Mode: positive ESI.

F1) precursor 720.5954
strong (20-100%) | 184.0753
medium (5-20%) | 120.9678 [C2H2O4P+]	164.0099 [C4H7NO4P+]	185.0791	337.2783	542.4996	681.4891	717.4728
weak (0-5%) | 109.1024	117.0926	133.0869	186.0806	279.2729	282.2834 [C18H36NO+]	311.2596	339.2926	340.2968	549.4917	561.5292	583.5043	666.4929	679.4697	682.4854	720.5880 [C40H83NO7P+ precursor]
Assignment: Level 3: PC O-32:0 | C40H82NO7P | [M+H]+. Only the total of carbons and double bonds is known. Retention time: 8.3 min.

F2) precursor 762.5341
strong (20-100%) | 184.0756	575.5081 [C37H67O4+]	577.5239 [C37H69O4+]	578.5294
medium (5-20%) | 95.0863 [C7H11+]	121.1017 [C9H13+]	133.0888	185.0773	186.0793	339.2929	576.5123 [C33H71NO4P+]	579.5312
weak (0-5%) | 97.1029	109.1018	177.1150	239.2369	247.2432	265.2561	282.2817 [C18H36NO+]	313.2768 [C19H37O3+]	323.2548	324.2586	340.2952	341.3079	421.2327	580.5235	760.5049	760.5862
Assignment: Level 3: PS 34:1 | C40H76NO10P | [M+H]+. Only the total of carbons and double bonds is known. Retention time: 8.3 min.

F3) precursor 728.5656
strong (20-100%) | 184.0758	339.2928
medium (5-20%) | 337.2779	340.2969	390.2814	589.5241 [C38H69O4+]
weak (0-5%) | 125.0011	164.0100	185.0783	292.3035	338.2812	542.4977	585.5261	590.5270	666.4897
Assignment: The ion is C41H79NO7P+. Likely class: Glycerophospholipids. (p = 0.94). Retention time: 8.4 min.

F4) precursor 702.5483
strong (20-100%) | 184.0757	339.2932	340.2967
medium (5-20%) | 185.0790	266.2859 [C18H36N+]	279.2714 [C19H35O+]	311.2625	337.2775	364.2655	561.5273 [C37H69O3+]
weak (0-5%) | 95.0865	97.1026	109.1024 [C8H13+]	121.1032 [C9H13+]	125.0011	135.1179 [C10H15+]	155.0122	247.2455	265.2559 [C18H33O+]	267.2935	280.2743	308.2991	313.2791	338.2798	341.3006	365.2684	562.5338
Assignment: The ion is C39H77NO7P+. Likely class: Glycerophospholipids. (p = 1.00). Retention time: 8.5 min.

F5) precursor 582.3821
strong (20-100%) | 397.3725 [C25H49O3+]	398.3755
medium (5-20%) | 88.0413 [C3H6NO2+]	98.9850 [H4O4P+]	155.0119	173.0233	410.3700	411.3708	477.3362 [C25H50O6P+]	527.3544
weak (0-5%) | 115.0859	133.0880	137.1347	399.3904	478.3430	558.0121
Assignment: The ion is C28H57NO9P+. Likely class: Glycerophospholipids. (p = 0.99). Retention time: 8.5 min.

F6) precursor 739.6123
strong (20-100%) | 361.2786 [C23H37O3+]	381.3016	382.3057
medium (5-20%) | 184.0750	293.2868 [C20H37O+]	362.2817	378.2825
weak (0-5%) | 81.0712	93.0709	119.0870	124.0828	144.0794	164.0110	195.0049	203.1819	280.3032	282.2809	337.2815	383.3075	549.4967	597.5287	601.5190 [C39H69O4+]
Assignment: The ion is C42H84NaO8+. (p = 0.96). Retention time: 8.6 min.

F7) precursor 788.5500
strong (20-100%) | 184.0756	603.5386 [C39H71O4+]	604.5434 [C35H75NO4P+]
medium (5-20%) | 185.0783	601.5231 [C39H69O4+]	605.5472
weak (0-5%) | 263.2410	265.2554	337.2789	339.2936	602.5279
Assignment: PS 36:2, C42H78NO10P, [M+H]+; phosphatidylserine by its class-specific fragments. Only the total of carbons and double bonds is known. Retention time: 8.6 min.

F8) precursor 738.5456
strong (20-100%) | 184.0754	361.2775	362.2806	378.2801
medium (5-20%) | 93.0716 [C7H9+]	95.0871 [C7H11+]	117.0933	119.0871 [C9H11+]	121.1050	129.0564 [C6H9O3+]	133.0982	146.9847 [C4H4O4P+]	185.0807	188.1060 [C12H14NO+]	203.1830	269.2286 [C20H29+]	280.2997 [C19H38N+]	281.3071	282.2823 [C18H36NO+]	293.2877 [C20H37O+]	379.2838	452.3196 [C22H47NO6P+]	549.4898 [C35H65O4+]	556.5123 [C37H66NO2+]	597.5311 [C40H69O3+]	601.5291	680.5040 [C39H71NO6P+ (loss of C3H6O)]	681.5100
Assignment: The ion is C42H77NO7P+. Likely class: Glycerophospholipids. (p = 1.00). Retention time: 8.7 min.

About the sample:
Sample origin: Homo sapiens
Acquired on: maXis
Material: saliva
Treatment: after tooth brushing
Method: Vials
Time: time point 9
Extract: methanol
Project: SEED - Saliva Metabolomics
Keywords: SEED, Saliva
